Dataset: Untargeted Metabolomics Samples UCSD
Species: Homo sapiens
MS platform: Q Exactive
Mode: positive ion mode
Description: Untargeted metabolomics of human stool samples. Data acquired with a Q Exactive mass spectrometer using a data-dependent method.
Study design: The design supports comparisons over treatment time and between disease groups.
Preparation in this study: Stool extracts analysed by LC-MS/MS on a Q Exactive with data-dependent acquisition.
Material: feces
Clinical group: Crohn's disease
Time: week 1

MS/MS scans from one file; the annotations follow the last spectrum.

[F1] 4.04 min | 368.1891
132.0117 <999> C4H6NO2S+
122.0272 <795> C3H8NO2S+
368.1892 <650> C19H30NO4S+ precursor
308.1678 <632> C17H26NO2S+ (loss of C2H4O2)
91.0543 <534> C7H7+
322.1837 <523> C18H28NO2S+ (loss of CH2O2)
79.0544 <522> C6H7+
131.0859 <488> C10H11+
117.0701 <454> C9H9+
187.1486 <446> C14H19+
93.0699 <414> C7H9+
119.0858 <371> C9H11+
105.0701 <371> C8H9+
145.1015 <343> C11H13+
95.0856 <310> C7H11+
81.0700 <301> C6H9+
116.0707 <299> C5H10NO2+
67.0546 <291> C5H7+
107.0856 <268> C8H11+
133.1015 <247> C10H13+
109.1013 <234> C8H13+
121.1012 <227> C9H13+
129.0702 <206> C10H9+
159.1171 <173> C12H15+
352.2485 <166>
86.0060 <142> C3H4NS+
161.1327 <142> C12H17+
147.1170 <137> C11H15+
[F2] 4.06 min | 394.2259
81.0701 <999> C6H9+
95.0856 <982> C7H11+
277.2165 <727>
67.0546 <597> C5H7+
109.1013 <436> C8H13+
279.2321 <430>
93.0700 <398> C7H9+
107.0856 <396> C8H11+
359.1893 <367> C18H31O5S+ (loss of H2O + NH3)
135.1173 <317> C10H15+
133.1012 <288> C10H13+
123.0806 <263> C8H11O+
69.0703 <226> C5H9+
147.1171 <216> C11H15+
83.0857 <211> C6H11+
149.1329 <211> C11H17+
161.1325 <206> C12H17+
119.0858 <181> C9H11+
195.1386 <180> C12H19O2+
123.1170 <176> C9H15+
79.0545 <172> C6H7+
173.1329 <171> C13H17+
105.0701 <169> C8H9+
97.1013 <168> C7H13+
91.0542 <161> C7H7+
145.1013 <160> C11H13+
121.1014 <158> C9H13+
173.1176 <157> C9H17O3+
[F3] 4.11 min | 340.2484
85.0285 <999> C4H5O2+
340.2476 <456> C19H34NO4+ precursor
95.0859 <153> C7H11+
107.0857 <117> C8H11+
281.1745 <106> C16H25O4+ (loss of C3H9N)
90.9768 <85>
299.7675 <78>
93.0701 <74> C7H9+
137.1328 <68> C10H17+
335.0782 <64>
233.2279 <64>
91.8919 <61>
81.0700 <61> C6H9+
121.1016 <60> C9H13+
91.9577 <52>
79.0546 <48> C6H7+
60.0627 <48>
[F4] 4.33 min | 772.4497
141.0185 <999> C6H5O4+
385.3466 <980> C27H45O+
81.0700 <419> C6H9+
161.1326 <293> C12H17+
135.1171 <290> C10H15+
386.3498 <288>
95.0857 <255> C7H11+
109.1014 <226> C8H13+
147.1170 <204> C11H15+
85.0286 <183> C4H5O2+
149.1329 <167> C11H17+
189.1643 <145> C14H21+
175.1483 <133> C13H19+
203.1795 <133> C15H23+
69.0702 <127> C5H9+
215.1796 <122> C16H23+
113.0235 <120> C5H5O3+
243.2109 <112> C18H27+
121.1015 <104> C9H13+
86.0966 <103>
133.1015 <97> C10H13+
201.1643 <96> C15H21+
107.0857 <96> C8H11+
83.0857 <95> C6H11+
142.0218 <94>
249.2215 <94> C17H29O+
159.0289 <93> C6H7O5+
95.0128 <93> C5H3O2+
[F5] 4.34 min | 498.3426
427.2844 <999> C27H39O4+ (loss of H9NO3)
383.2943 <374> C26H39O2+
445.2950 <370> C27H41O5+ (loss of 2 H2O + NH3)
428.2878 <320>
145.1015 <250> C11H13+
126.0223 <199>
159.1169 <179> C12H15+
95.0855 <162> C7H11+
147.1170 <149> C11H15+
133.1014 <147> C10H13+
81.0700 <147> C6H9+
227.1798 <131> C17H23+
213.1640 <126> C16H21+
109.1013 <122> C8H13+
105.0700 <117> C8H9+
121.1015 <116> C9H13+
107.0857 <116> C8H11+
384.2975 <103>
135.1171 <100> C10H15+
119.0859 <100> C9H11+
161.1325 <97> C12H17+
446.2987 <96>
317.1738 <90>
255.2116 <89> C19H27+
93.0699 <83> C7H9+
215.1797 <81> C16H23+
199.1486 <78> C15H19+
131.0858 <75> C10H11+
[F6] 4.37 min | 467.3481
414.3006 <999> C26H40NO3+ (loss of 2 H2O + NH3)
415.3039 <279>
76.0396 <235> C2H6NO2+
339.2686 <203> C24H35O+
158.0814 <160> C7H12NO3+
321.2579 <148> C24H33+
432.3109 <140> C26H42NO4+ (loss of H2O + NH3)
201.1644 <131> C15H21+
215.1797 <97> C16H23+
175.1485 <97> C13H19+
161.1326 <80> C12H17+
189.1643 <71> C14H21+
135.1172 <62>
147.1171 <60> C11H15+
149.1328 <59> C11H17+
433.3144 <53>
340.2719 <50>
121.1015 <49>
85.0650 <48>
238.1440 <46>
177.1278 <44> C12H17O+
81.0701 <43> C6H9+
107.0857 <42>
133.1016 <42> C10H13+
95.0856 <41>
322.2611 <35>
159.1170 <35> C12H15+
211.1486 <33> C16H19+
[F7] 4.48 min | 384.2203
189.1642 <999> C14H21+
122.0273 <618> C3H8NO2S+
105.0701 <560> C8H9+
119.0858 <531> C9H11+
133.1015 <486> C10H13+
147.1171 <356> C11H15+
91.0543 <346> C7H7+
203.1798 <316> C15H23+
81.0701 <300> C6H9+
231.1745 <269> C16H23O+
384.2204 <265> C20H34NO4S+ precursor
147.0807 <257> C10H11O+
79.0545 <237> C6H7+
67.0546 <208> C5H7+
132.0117 <207> C4H6NO2S+
95.0856 <191> C7H11+
310.1837 <184> C17H28NO2S+ (loss of C3H6O2)
338.2149 <178> C19H32NO2S+ (loss of CH2O2)
93.0700 <173> C7H9+
190.1674 <133>
123.1170 <124> C9H15+
69.0702 <115> C5H9+
121.1014 <113> C9H13+
107.0857 <108> C8H11+
165.1276 <103> C11H17O+
130.0866 <102> C6H12NO2+
187.1486 <98> C14H19+
213.1642 <96> C16H21+
[F8] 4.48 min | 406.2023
406.2025 <999> C20H33NNaO4S+ precursor
285.1826 <628> C17H26NaO2+
389.1760 <300> C20H30NaO4S+ (loss of NH3)
126.9827 <132> C3H4NaO2S+
81.0701 <83> C6H9+
286.1860 <80>
90.9767 <77>
390.1791 <73>
91.8899 <63>
91.8927 <63>
107.0856 <43> C8H11+
95.0855 <42> C7H11+
189.1648 <41> C14H21+
361.1806 <40> C19H30NaO3S+ (loss of CH3NO)
133.1014 <40> C10H13+
359.9273 <39>
109.1012 <37> C8H13+
220.9348 <37>
144.0095 <36> C3H7NNaO2S+
323.6531 <34>
89.0599 <33>
119.0859 <33> C9H11+
197.1409 <32>
133.0861 <31>
264.2208 <30>
67.0545 <30> C5H7+
238.9208 <30>
147.0810 <30> C10H11O+
[F9] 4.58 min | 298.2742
280.2637 <999> C18H34NO+ (loss of H2O)
281.2671 <186>
95.0856 <108> C7H11+
56.0500 <100> C3H6N+
250.2531 <95> C17H32N+ (loss of CH4O2)
262.2531 <91> C18H32N+ (loss of 2 H2O)
81.0701 <90> C6H9+
67.0546 <74> C5H7+
69.0702 <70> C5H9+
83.0857 <58> C6H11+
55.0548 <51> C4H7+
109.1013 <51> C8H13+
93.0700 <48> C7H9+
82.0653 <46> C5H8N+
121.1014 <36>
79.0544 <35>
107.0857 <28>
97.1014 <24>
135.1172 <23>
58.0292 <21>
96.0809 <21>
[F10] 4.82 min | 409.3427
84.0810 <999> C5H10N+
129.1026 <785> C6H13N2O+
409.3432 <390> C24H45N2O3+ precursor
130.0867 <368> C6H12NO2+
147.1131 <240> C6H15N2O2+
113.0001 <187>
169.0264 <172>
90.9767 <137>
195.1234 <89>
71.0859 <77> C5H11+
95.0856 <71> C7H11+
109.1014 <69> C8H13+
111.1168 <56> C8H15+
97.1013 <49> C7H13+
57.0704 <45> C4H9+
81.0701 <45> C6H9+
85.0842 <43>
75.0443 <41> C3H7O2+
67.0547 <41> C5H7+
89.0599 <40>
368.3034 <40>
282.3102 <40>
123.0811 <39>
329.9608 <36>
69.0702 <31>
127.8873 <30>
241.1109 <29>
73.9936 <27>
[F11] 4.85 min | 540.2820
301.2165 <999> C20H29O2+
219.1381 <382> C14H19O2+
205.1230 <317> C13H17O2+
302.2195 <265>
121.1017 <104> C9H13+
231.1387 <101> C15H19O2+
109.1015 <100> C8H13+
81.0702 <100> C6H9+
115.0757 <90> C6H11O2+
220.1425 <76>
107.0857 <72> C8H11+
162.1125 <69> C7H16NO3+
398.7389 <66>
133.1015 <65> C10H13+
157.1014 <65> C12H13+
119.0858 <65> C9H11+
91.8927 <64>
507.6599 <63>
142.9392 <61>
194.2098 <60>
99.0807 <58> C6H11O+
342.1544 <57> C16H24NO7+
323.6732 <57>
324.7913 <57>
95.0857 <57> C7H11+
117.0236 <51>
[F12] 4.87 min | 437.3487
437.3489 <999> C24H45N4O3+ precursor
158.0926 <459> C6H12N3O2+
70.0655 <302> C4H8N+
175.1193 <248> C6H15N4O2+
116.0709 <209> C5H10NO2+
115.0869 <162> C5H11N2O+
112.0871 <150> C5H10N3+
60.0561 <72>
378.3004 <69> C23H40NO3+ (loss of CH5N3)
420.3212 <69>
81.0701 <58> C6H9+
95.0856 <46> C7H11+
67.0547 <46> C5H7+
114.1028 <42> C5H12N3+
135.1173 <41> C10H15+
130.0978 <38> C5H12N3O+
189.0913 <30> C12H13O2+
109.1014 <28> C8H13+
113.0710 <26> C5H9N2O+
159.0956 <26>
161.0965 <25> C11H13O+
121.1014 <25> C9H13+
72.0811 <25> C4H10N+
207.1021 <24> C12H15O3+
377.3165 <21> C23H41N2O2+ (loss of CH4N2O)
379.3036 <19>
93.0700 <18> C7H9+
69.0702 <18>
[F13] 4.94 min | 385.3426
84.0809 <999> C5H10N+
129.1025 <719> C6H13N2O+
385.3428 <525> C22H45N2O3+ precursor
130.0866 <422> C6H12NO2+
147.1131 <243> C6H15N2O2+
90.9767 <76>
85.0284 <64>
95.0857 <44> C7H11+
57.0704 <36> C4H9+
91.8924 <34>
368.3165 <32> C22H42NO3+ (loss of NH3)
367.3304 <31>
85.1013 <29> C6H13+
345.0420 <28>
123.0417 <26>
85.0841 <26>
368.3382 <25>
223.8116 <25>
76.0984 <24>
130.1551 <24>
362.8099 <24>
72.0669 <22>
124.9931 <22>
[F14] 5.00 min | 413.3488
413.3488 <999> C22H45N4O3+ precursor
158.0926 <373> C6H12N3O2+
70.0655 <211> C4H8N+
175.1193 <201> C6H15N4O2+
116.0708 <160> C5H10NO2+
119.0859 <132>
354.3006 <122> C21H40NO3+ (loss of CH5N3)
112.0871 <113> C5H10N3+
115.0868 <106> C5H11N2O+
396.3216 <96> C22H42N3O3+ (loss of NH3)
300.1268 <55>
60.0561 <49>
57.0704 <37> C4H9+
95.0856 <36> C7H11+
71.0858 <34> C5H11+
130.0979 <33> C5H12N3O+
316.1576 <31>
114.1029 <30> C5H12N3+
397.3256 <29>
353.3162 <28> C21H41N2O2+ (loss of CH4N2O)
83.0857 <27> C6H11+
81.0701 <27> C6H9+
90.9768 <26>
355.3038 <25>
72.0810 <25> C4H10N+
113.0711 <24> C5H9N2O+
76.0395 <22>
159.0960 <21>
[F15] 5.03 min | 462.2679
151.0757 <999> C9H11O2+
122.0273 <243> C3H8NO2S+
76.0396 <198> C2H6NO2+
79.0545 <185> C6H7+
131.0859 <180> C10H11+
129.0702 <172> C10H9+
191.1070 <167> C12H15O2+
117.0701 <163> C9H9+
93.0700 <161> C7H9+
91.0543 <158> C7H7+
81.0701 <148> C6H9+
105.0701 <145> C8H9+
119.0859 <138> C9H11+
95.0856 <137> C7H11+
67.0546 <133> C5H7+
143.0859 <132> C11H11+
145.1015 <112> C11H13+
152.0790 <107>
157.1014 <102> C12H13+
133.1015 <102> C10H13+
159.1171 <100> C12H15+
175.1121 <91> C12H15O+
107.0857 <89> C8H11+
121.1014 <84> C9H13+
109.1014 <70> C8H13+
141.0703 <66> C11H9+
155.0855 <65> C12H11+
169.1015 <63> C13H13+
[F16] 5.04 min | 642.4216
151.0756 <999> C9H11O2+
431.3523 <500> C28H47O3+
191.1071 <258> C12H15O2+
205.1227 <159> C13H17O2+
432.3557 <147>
177.0913 <144> C11H13O2+
221.1176 <116> C13H17O3+
165.0912 <112> C10H13O2+
413.3420 <97> C28H45O2+
217.1226 <92> C14H17O2+
203.1067 <80> C13H15O2+
83.0857 <72> C6H11+
175.0758 <67> C11H11O2+
152.0788 <63>
231.1377 <63> C15H19O2+
69.0702 <57> C5H9+
95.0856 <55> C7H11+
81.0701 <53> C6H9+
97.1013 <42> C7H13+
57.0704 <39>
109.1014 <38>
189.0915 <35>
123.1171 <34>
141.0187 <33>
257.1174 <32>
71.0859 <30>
135.1173 <29>
93.0700 <27>
[F17] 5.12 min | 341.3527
86.0965 <999> C5H12N+
341.3528 <951> C21H45N2O+ precursor
324.3262 <226> C21H42NO+ (loss of NH3)
133.0611 <127>
103.1231 <106> C5H15N2+
88.0394 <66>
95.0855 <59> C7H11+
87.0554 <56> C3H7N2O+
90.9767 <52>
325.3293 <52>
69.0702 <49> C5H9+
71.0858 <46> C5H11+
57.0704 <43> C4H9+
326.2336 <43>
87.0999 <42>
83.0857 <38>
81.0701 <36>
109.1013 <28>
133.1017 <23>
85.1013 <21>
123.1170 <21>
[F18] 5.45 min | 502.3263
104.1071 <999> C5H14NO+
195.0032 <254> C3H9NaO6P+
86.0965 <217> C5H12N+
90.9767 <153>
443.2529 <140> C21H41NaO6P+ (loss of C3H9N)
220.9348 <113>
255.9372 <50>
337.7161 <49>
305.7099 <47>
291.8186 <47>
132.0912 <44>
123.1269 <44>
133.1013 <43> C10H13+
332.8499 <43>
243.0995 <42>
436.6829 <42>
168.8421 <42>
336.9358 <41>
91.8921 <41>
81.9368 <40>
50.9822 <36>
[F19] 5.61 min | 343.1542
163.0755 <999> C10H11O2+
105.0337 <659> C7H5O+
303.2411 <137>
164.0790 <94>
89.0597 <68>
106.0370 <57>
133.0863 <39>
90.9767 <30>
327.2015 <26>
109.1013 <24>
[F20] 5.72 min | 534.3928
104.1071 <999> C5H14NO+
184.0737 <128> C5H15NO4P+
86.0966 <102> C5H12N+
125.0001 <69> C2H6O4P+
262.9230 <47>
60.0812 <47> C3H10N+
64.9778 <47>
105.1107 <42>
522.8552 <33>
130.9654 <32>
82.0682 <31>
112.9117 <30>
73.9661 <30>
193.9199 <28>
62.0619 <27>

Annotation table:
F1 (368.1891): Likely formula C19H29NO4S ([M+H]+, ion C19H30NO4S+).
F2 (394.2259): Likely formula C18H32O6S ([M+NH4]+, ion C18H36NO6S+). Likely class: Fatty Acyls.
F3 (340.2484): Ion formula C19H34NO4+; adduct and structure open. Likely class: Fatty Acyls.
F4 (772.4497): Likely formula C39H62O14 ([M+NH4]+, ion C39H66NO14+). Likely class: Steroids and steroid derivatives.
F5 (498.3426): Likely formula C27H44O7 ([M+NH4]+, ion C27H48NO7+). Likely class: Steroids and steroid derivatives.
Possible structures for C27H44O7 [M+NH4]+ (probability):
  CC(CCCC(C(=O)O)C(=O)O)C1CCC2C3C(O)CC4CC(O)CCC4(C)C3CC(O)C12C (in silico) 0.13
  something else 0.87
F6 (467.3481): Formula C26H43NO5, ion [M+NH4]+. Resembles Glycoursodeoxycholic acid (CC(CCC(=O)NCC(=O)O)C1CCC2C3C(O)CC4CC(O)CCC4(C)C3CCC12C) but not peak for peak; possibly an isomer. Belongs to Steroids and steroid derivatives.
F7 (384.2203): Likely formula C20H33NO4S ([M+H]+, ion C20H34NO4S+).
F8 (406.2023): Likely formula C20H33NO4S ([M+Na]+, ion C20H33NNaO4S+). Another ion of the same compound would help confirm this.
F9 (298.2742): Ion formula C18H36NO2+; adduct and structure open.
F10 (409.3427): Likely formula C24H44N2O3 ([M+H]+, ion C24H45N2O3+). Likely class: Carboxylic acids and derivatives.
F11 (540.2820): Likely formula C27H38O10 ([M+NH4]+, ion C27H42NO10+). Likely class: Prenol lipids.
F12 (437.3487): Likely formula C24H44N4O3 ([M+H]+, ion C24H45N4O3+). Likely class: Carboxylic acids and derivatives.
F13 (385.3426): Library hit: Lys-C16:0; C22H44N2O3; [M+H]+; CCCCCCCCCCCCCCCC(=O)NC(CCCCN)C(=O)O. Could also be CCCCCCCCCCCCCCCC(=O)NCCCCC(N)C(=O)O. (Organic acids and derivatives / Carboxylic acids and derivatives)
F14 (413.3488): Neutral formula C22H44N4O3 ([M+H]+); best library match C16:0 N-Acyl Arginine, SMILES CCCCCCCCCCCCCCCC(=O)NC(CCCNC(=N)N)C(=O)O. The spectrum does not place double bonds or branches.
F15 (462.2679): C26H40NO4S+ fits the precursor and fragments; [M+H]+ of C26H39NO4S. Structure not assigned.
F16 (642.4216): Likely formula C34H56O10 ([M+NH4]+, ion C34H60NO10+).
F17 (341.3527): Likely formula C21H44N2O ([M+H]+, ion C21H45N2O+). Likely class: Fatty Acyls.
Possible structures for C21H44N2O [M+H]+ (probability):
  N-(5-aminopentyl)hexadecanamide, CCCCCCCCCCCCCCCC(=O)NCCCCCN (in silico) 0.11
  something else 0.89
F18 (502.3263): Ion formula C24H50NNaO6P+; adduct and structure open. Likely class: Glycerophospholipids.
F19 (343.1542): Ion formula C20H23O5+; adduct and structure open. Likely class: Benzene and substituted derivatives.
F20 (534.3928): Ion formula C28H57NO6P+; adduct and structure open. Likely class: Glycerophospholipids.
